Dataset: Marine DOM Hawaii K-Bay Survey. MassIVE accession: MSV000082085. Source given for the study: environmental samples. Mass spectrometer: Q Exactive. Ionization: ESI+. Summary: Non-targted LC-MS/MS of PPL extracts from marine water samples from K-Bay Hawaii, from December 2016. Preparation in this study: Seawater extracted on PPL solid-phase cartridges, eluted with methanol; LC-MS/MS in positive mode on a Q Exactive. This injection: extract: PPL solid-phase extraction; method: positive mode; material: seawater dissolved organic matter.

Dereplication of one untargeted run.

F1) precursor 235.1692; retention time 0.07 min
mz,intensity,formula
117.0696,39,C9H9+
122.9669,27,
124.0691,25,
131.1476,26,
179.1063,172,C11H15O2+ (C4H8 lost)
209.2634,28,
221.0964,41,
235.1691,999,C15H23O2+ precursor
Call: The ion is C15H23O2+.
Ranked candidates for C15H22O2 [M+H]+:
5-methoxy-2,3,4-trimethyl-6-(3-methylbut-2-enyl)phenol, COc1c(C)c(C)c(C)c(O)c1CC=C(C)C: 0.18
none of these: 0.82

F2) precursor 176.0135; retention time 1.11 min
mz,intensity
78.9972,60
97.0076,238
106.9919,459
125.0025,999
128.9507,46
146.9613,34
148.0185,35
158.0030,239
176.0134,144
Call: Not annotated.

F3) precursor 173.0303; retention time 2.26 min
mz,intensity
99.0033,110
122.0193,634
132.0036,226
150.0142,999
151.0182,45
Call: No annotation.

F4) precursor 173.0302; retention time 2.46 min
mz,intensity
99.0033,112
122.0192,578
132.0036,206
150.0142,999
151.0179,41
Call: No annotation.

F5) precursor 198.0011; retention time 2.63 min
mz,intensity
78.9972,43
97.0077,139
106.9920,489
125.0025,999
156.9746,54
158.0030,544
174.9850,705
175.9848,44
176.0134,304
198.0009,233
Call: No confident match or formula.

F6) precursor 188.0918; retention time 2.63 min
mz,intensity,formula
96.0445,126,C5H6NO+ (C3H8O3 lost)
100.0394,223,C4H6NO2+ (C4H8O2 lost)
100.0758,116,C5H10NO+ (C3H4O3 lost)
102.0913,96,C5H12NO+ (C3H2O3 lost)
114.0548,110,C5H8NO2+ (C3H6O2 lost)
118.0651,50,
128.0706,57,C6H10NO2+ (C2H4O2 lost)
142.0500,232,C6H8NO3+ (C2H6O lost)
142.0863,999,C7H12NO2+ (CH2O2 lost)
143.0901,92,
144.0807,51,
146.0603,244,
146.0812,458,C6H12NO3+ (C2H2O lost)
148.0184,72,
165.9820,50,
166.0294,126,
170.0813,191,C8H12NO3+ (H2O lost)
188.0924,101,C8H14NO4+ precursor
Call: The ion is C8H14NO4+.

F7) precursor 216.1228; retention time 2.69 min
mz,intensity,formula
87.0806,154,C5H11O+
111.0806,152,C7H11O+
112.0756,301,
124.0758,141,
125.0598,564,C7H9O2+ (C3H9NO2 lost)
139.0754,329,C8H11O2+ (C2H7NO2 lost)
157.0866,999,C8H13O3+ (C2H5NO lost)
176.0134,291,
188.9732,472,
192.9495,136,
192.9772,336,
194.0761,141,
198.0010,615,
198.1127,335,C10H16NO3+ (H2O lost)
198.9564,141,
198.9961,311,
206.9838,294,
216.1225,499,C10H18NO4+ precursor
Call: The ion is C10H18NO4+.

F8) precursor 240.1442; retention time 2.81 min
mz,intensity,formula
87.0442,55,C4H7O2+
89.0599,58,C4H9O2+
117.0547,999,C5H9O3+
118.0580,77,
163.0969,47,C7H15O4+ (C2H7NO2 lost)
194.9430,31,
199.9961,39,
216.9677,60,
222.9613,77,
223.1181,224,C9H19O6+ (NH3 lost)
224.1213,30,
Call: C9H22NO6+; most likely C9H18O6 as [M+NH4]+. No structure assigned. Class: Carboxylic acids and derivatives.
Ranked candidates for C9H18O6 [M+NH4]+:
methyl 2-[2-[2-(2-hydroxyethoxy)ethoxy]ethoxy]acetate, COC(=O)COCCOCCOCCO: 0.44
2-[2-(2-hydroxyethoxy)ethoxy]ethyl 2-methoxyacetate, COCC(=O)OCCOCCOCCO: 0.04
none of these: 0.52

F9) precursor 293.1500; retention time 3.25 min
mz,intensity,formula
124.0760,103,C7H10NO+
135.0805,36,C9H11O+
136.0756,70,C8H10NO+
159.0803,37,C11H11O+
159.1173,40,C12H15+
161.0961,44,C11H13O+
230.0814,39,C13H12NO3+ (C2H9NO lost)
230.1186,143,C14H16NO2+ (CH5NO2 lost)
231.1491,82,C14H19N2O+ (CH2O3 lost)
248.1302,110,
249.1240,143,C13H17N2O3+ (C2H4O lost)
258.1116,143,C15H16NO3+ (H2O + NH3 lost)
261.1248,40,C14H17N2O3+ (CH4O lost)
275.1015,133,
275.1382,227,C15H19N2O3+ (H2O lost)
276.0926,58,
276.1230,277,C15H18NO4+ (NH3 lost)
293.1491,999,C15H21N2O4+ precursor
Call: Ion formula probably C15H21N2O4+.

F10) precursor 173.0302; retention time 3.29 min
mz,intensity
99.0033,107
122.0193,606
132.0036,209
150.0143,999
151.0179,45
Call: No confident match or formula.

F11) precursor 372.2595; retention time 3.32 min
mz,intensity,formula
89.0598,988,C4H9O2+
133.0860,999,C6H13O3+
134.0892,79,
177.1122,214,C8H17O4+
245.0809,76,
245.1179,83,
283.1738,82,C12H27O7+ (C4H11NO lost)
291.0851,125,
291.1207,97,
301.1064,91,
309.0963,156,
319.0795,83,
319.1174,125,
327.2012,789,C14H31O8+ (C2H7N lost)
328.2063,178,
337.0950,175,
337.1242,181,
354.1152,84,
Call: C16H38NO8+; most likely C16H34O8 as [M+NH4]+. No structure assigned. Class: Organooxygen compounds.
Ranked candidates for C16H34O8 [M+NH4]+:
CCOCCOCCOCCOCCOCCOCCOCCO: 0.20
none of these: 0.80

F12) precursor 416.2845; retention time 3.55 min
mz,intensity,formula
89.0598,999,C4H9O2+
133.0859,774,C6H13O3+
177.1125,264,C8H17O4+
201.0910,96,C13H13O2+
229.0859,46,
273.1120,86,
289.1075,79,
317.1021,122,
317.1372,115,
335.1112,207,
335.1476,64,
345.0968,91,
363.1060,178,
363.1466,51,
371.2277,462,C16H35O9+ (C2H7N lost)
372.2309,119,
381.1167,236,
416.2871,84,C18H42NO9+ precursor
Call: C18H42NO9+; most likely C18H38O9 as [M+NH4]+. No structure assigned. Class: Organooxygen compounds.

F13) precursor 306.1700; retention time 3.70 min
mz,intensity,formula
96.0808,113,C6H10N+
109.0649,37,C7H9O+
122.0600,21,C7H8NO+
124.0759,39,C7H10NO+
140.0707,37,C7H10NO2+
143.0856,34,C11H11+
177.0902,35,C11H13O2+
215.1075,38,C14H15O2+ (C3H9NO2 lost)
228.1379,72,C15H18NO+ (C2H6O3 lost)
256.1340,96,C16H18NO2+ (CH6O2 lost)
260.1652,44,C16H22NO2+ (CH2O2 lost)
261.1229,43,
274.1438,223,C16H20NO3+ (CH4O lost)
275.1426,58,
288.1590,186,C17H22NO3+ (H2O lost)
289.1163,103,
289.1562,70,
306.1693,999,C17H24NO4+ precursor
Call: C17H24NO4+; most likely C17H23NO4 as [M+H]+. No structure assigned.

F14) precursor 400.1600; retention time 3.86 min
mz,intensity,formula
199.1122,229,C14H15O+
215.1068,248,C14H15O2+
219.1021,251,C13H15O3+
231.1021,231,C14H15O3+
257.1171,270,C16H17O3+
273.1123,538,C16H17O4+
301.1069,473,C17H17O5+ (CH9NO4 lost)
301.1432,289,
319.1173,506,C17H19O6+ (CH7NO3 lost)
319.1542,230,
329.1374,231,
337.1288,442,C17H21O7+ (CH5NO2 lost)
347.1133,617,C18H19O7+ (2 H2O + NH3 lost)
347.1495,267,
365.1230,999,C18H21O8+ (H2O + NH3 lost)
365.1613,284,
366.1232,235,
383.1345,407,C18H23O9+ (NH3 lost)
Call: C18H26NO9+; most likely C18H22O9 as [M+NH4]+. No structure assigned.

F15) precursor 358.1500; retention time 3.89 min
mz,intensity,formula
107.0857,245,C8H11+
117.0550,786,C5H9O3+
173.0963,413,C12H13O+
189.0919,394,C12H13O2+
203.1077,300,C13H15O2+
215.1072,241,C14H15O2+
231.1015,226,C14H15O3+
249.1122,230,C14H17O4+
259.0939,308,
263.0912,223,C14H15O5+ (C2H9NO3 lost)
277.1069,605,C15H17O5+ (CH7NO3 lost)
295.1190,814,C15H19O6+ (CH5NO2 lost)
305.1008,874,C16H17O6+ (2 H2O + NH3 lost)
305.1355,207,
323.1119,999,C16H19O7+ (H2O + NH3 lost)
323.1473,460,
324.1147,216,
341.1232,553,C16H21O8+ (NH3 lost)
Call: C16H24NO8+; most likely C16H20O8 as [M+NH4]+. No structure assigned.

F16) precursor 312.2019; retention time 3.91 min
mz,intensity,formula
87.0442,999,C4H7O2+
89.0598,667,C4H9O2+
103.0752,122,C5H11O2+
107.0701,62,C4H11O3+
109.0648,59,C7H9O+
131.0704,348,C6H11O3+
133.0860,480,C6H13O3+
145.1012,67,C11H13+
161.0963,85,C11H13O+
175.0965,269,
177.1121,89,C8H17O4+
203.1064,65,
209.1381,69,C9H21O5+
249.1127,91,
277.1070,65,
288.9278,172,
295.1180,75,
312.2017,346,C13H30NO7+ precursor
Call: C13H30NO7+; most likely C13H26O7 as [M+NH4]+. No structure assigned.
Ranked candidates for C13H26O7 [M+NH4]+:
COCCOCCOCCOCCOCCC(=O)OC: 0.10
none of these: 0.90

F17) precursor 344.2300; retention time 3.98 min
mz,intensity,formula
87.0442,999,C4H7O2+
88.0476,45,
89.0599,343,C4H9O2+
95.0492,37,
103.0757,65,C5H11O2+
131.0703,209,C6H11O3+
133.0860,232,C6H13O3+
175.0969,266,C8H15O4+
177.1122,45,C8H17O4+
219.1022,34,
263.0916,48,
263.1272,39,
291.1222,44,
309.0970,64,
309.1324,48,
313.1856,39,
Call: C14H34NO8+; most likely C14H30O8 as [M+NH4]+. No structure assigned. Class: Organooxygen compounds.
Ranked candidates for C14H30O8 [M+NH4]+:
heptaethylene glycol, OCCOCCOCCOCCOCCOCCOCCO: 0.18
COC(COCCOCCOCCOCCOCCO)OC (in silico): 0.10
none of these: 0.72

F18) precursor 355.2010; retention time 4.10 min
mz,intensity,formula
89.0598,296,
117.0546,999,C5H9O3+
118.0579,74,
133.0859,186,
159.0810,70,C11H11O+
173.0965,77,C12H13O+
185.0956,76,C13H13O+
201.0907,72,C13H13O2+
231.1011,68,C14H15O3+
275.1279,91,
291.1218,118,
320.1137,72,
321.1330,127,
337.1274,103,
338.1252,141,
338.1619,67,
339.1082,79,
339.1443,105,
Call: The ion is C21H27N2O3+.

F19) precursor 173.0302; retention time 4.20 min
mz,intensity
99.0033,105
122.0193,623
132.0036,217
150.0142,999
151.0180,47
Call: Not annotated.

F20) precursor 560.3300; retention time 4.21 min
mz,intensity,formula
83.0493,75,C5H7O+
87.0442,445,C4H7O2+
89.0598,999,C4H9O2+
95.0490,41,C6H7O+
99.0441,373,C5H7O2+
111.0441,230,C6H7O2+
125.0598,109,C7H9O2+
133.0859,624,C6H13O3+
151.0967,33,
155.0705,222,C8H11O3+
173.0805,33,
177.1122,116,C8H17O4+
261.1335,34,
305.1593,80,C14H25O7+
447.3466,33,
543.3009,208,C24H47O13+ (NH3 lost)
544.3030,43,
Call: C24H50NO13+; most likely C24H46O13 as [M+NH4]+. No structure assigned.

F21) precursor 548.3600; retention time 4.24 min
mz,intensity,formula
87.0442,83,C4H7O2+
89.0598,999,C4H9O2+
133.0860,736,C6H13O3+
134.0894,51,
175.0970,49,C8H15O4+
177.1121,262,C8H17O4+
221.1380,31,
447.3458,32,
503.3062,171,C22H47O12+ (C2H7N lost)
548.3618,69,C24H54NO12+ precursor
Call: C24H54NO12+; most likely C24H50O12 as [M+NH4]+. No structure assigned. Class: Organooxygen compounds.
Ranked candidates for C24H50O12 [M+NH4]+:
CCOCCOCCOCCOCCOCCOCCOCCOCCOCCOCCOCCO (in silico): 0.13
none of these: 0.87

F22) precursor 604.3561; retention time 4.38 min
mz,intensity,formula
83.0493,89,C5H7O+
87.0442,370,C4H7O2+
89.0598,999,C4H9O2+
95.0492,37,
99.0441,421,C5H7O2+
111.0442,199,C6H7O2+
125.0598,96,C7H9O2+
129.0546,76,C6H9O3+
131.0705,78,C6H11O3+
133.0860,664,C6H13O3+
137.0598,79,C8H9O2+
155.0705,232,C8H11O3+
173.0809,99,C8H13O4+
177.1124,164,C8H17O4+
199.0965,40,C10H15O4+
305.1604,90,C14H25O7+
447.3462,72,
587.3240,160,
Call: C26H54NO14+; most likely C26H50O14 as [M+NH4]+. No structure assigned.

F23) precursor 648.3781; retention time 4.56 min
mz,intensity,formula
83.0495,96,C5H7O+
87.0442,356,C4H7O2+
89.0598,999,C4H9O2+
99.0442,309,C5H7O2+
111.0439,177,C6H7O2+
125.0596,110,C7H9O2+
131.0702,69,C6H11O3+
133.0860,585,C6H13O3+
155.0702,189,C8H11O3+
173.0808,65,C8H13O4+
177.1122,146,C8H17O4+
447.3453,58,
631.3544,105,C28H55O15+ (NH3 lost)
632.3565,72,
Call: C28H58NO15+; most likely C28H54O15 as [M+NH4]+. No structure assigned.
Ranked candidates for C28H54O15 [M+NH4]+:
OCCOCCOCCOCCOCCOCCOC1COC2C(OCCOCCOCCOCCOCCO)COC12 (in silico): 0.14
none of these: 0.86

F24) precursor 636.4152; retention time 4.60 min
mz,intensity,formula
87.0442,89,C4H7O2+
89.0598,999,C4H9O2+
131.0695,59,C6H11O3+
133.0859,624,C6H13O3+
160.1013,47,
167.8667,43,
177.1122,359,C8H17O4+
221.1394,51,C10H21O5+
249.8234,45,
397.0857,60,
Call: C28H62NO14+; most likely C28H58O14 as [M+NH4]+. No structure assigned. Class: Organooxygen compounds.
Ranked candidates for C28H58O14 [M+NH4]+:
CCOCCOCCOCCOCCOCCOCCOCCOCCOCCOCCOCCOCCOCCO: 0.19
OCCOCCOCCOCCOCCOCCOCCCCOCCOCCOCCOCCOCCOCCO (in silico): 0.13
none of these: 0.68

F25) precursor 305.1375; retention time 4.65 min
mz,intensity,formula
95.0853,76,C7H11+
105.0700,94,C8H9+
121.0645,75,C8H9O+
143.0851,76,C11H11+
157.1010,88,C12H13+
159.1172,102,C12H15+
176.1068,80,
185.0938,95,
199.1119,79,C14H15O+
203.1061,76,C13H15O2+
241.1224,99,C16H17O2+ (CH2O2 + H2O lost)
259.1330,84,C16H19O3+ (CH2O2 lost)
260.1305,79,
273.1207,84,
287.1294,98,
288.1223,84,
288.1559,93,
305.1377,999,C17H21O5+ precursor
Call: The ion is C17H21O5+.

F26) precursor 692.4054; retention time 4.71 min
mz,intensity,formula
83.0496,50,C5H7O+
87.0441,332,C4H7O2+
89.0598,999,C4H9O2+
95.0494,35,
99.0442,302,C5H7O2+
111.0440,181,C6H7O2+
125.0597,36,
129.0544,35,
131.0702,86,C6H11O3+
133.0860,597,C6H13O3+
137.0599,43,C8H9O2+
155.0703,225,C8H11O3+
173.0811,85,C8H13O4+
177.1127,214,C8H17O4+
199.0967,32,
675.3809,80,C30H59O16+ (NH3 lost)
676.3835,30,
Call: C30H62NO16+; most likely C30H58O16 as [M+NH4]+. No structure assigned.

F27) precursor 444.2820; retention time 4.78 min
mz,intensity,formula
87.0442,999,C4H7O2+
88.0477,84,
89.0598,623,C4H9O2+
95.0494,68,C6H7O+
103.0756,45,C5H11O2+
131.0702,256,C6H11O3+
133.0860,505,C6H13O3+
135.0805,38,
175.0971,155,C8H15O4+
177.1124,92,C8H17O4+
219.1228,46,C10H19O5+
285.1110,45,
317.1027,46,
345.1329,121,
373.1277,37,
391.1393,123,
409.1535,161,
444.2843,290,C19H42NO10+ precursor
Call: C19H42NO10+; most likely C19H38O10 as [M+NH4]+. No structure assigned.

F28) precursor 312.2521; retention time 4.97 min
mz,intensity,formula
133.1014,31,
138.1274,39,
142.1226,34,
168.1383,177,C10H18NO+
186.1490,999,C10H20NO2+
187.1524,152,
276.2319,465,C18H30NO+ (2 H2O lost)
277.2358,116,
288.9281,51,
294.2423,400,C18H32NO2+ (H2O lost)
295.1162,33,
295.2457,134,
312.2527,216,C18H34NO3+ precursor
Call: C18H34NO3+; most likely C18H33NO3 as [M+H]+. No structure assigned.

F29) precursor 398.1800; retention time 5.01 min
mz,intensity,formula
83.0493,294,C5H7O+
101.0600,268,C5H9O2+
173.0957,291,C12H13O+
187.1117,341,C13H15O+
257.1165,322,C16H17O3+
271.1331,476,C17H19O3+
289.1436,416,C17H21O4+
299.1261,323,
299.1630,300,
303.1211,350,
317.1387,865,C18H21O5+ (CH7NO3 lost)
321.1341,248,C17H21O6+ (C2H7NO2 lost)
335.1486,612,C18H23O6+ (CH5NO2 lost)
345.1330,670,C19H21O6+ (2 H2O + NH3 lost)
363.1052,262,
363.1436,999,C19H23O7+ (H2O + NH3 lost)
364.1466,263,
381.1579,551,
Call: C19H28NO8+; most likely C19H24O8 as [M+NH4]+. No structure assigned.
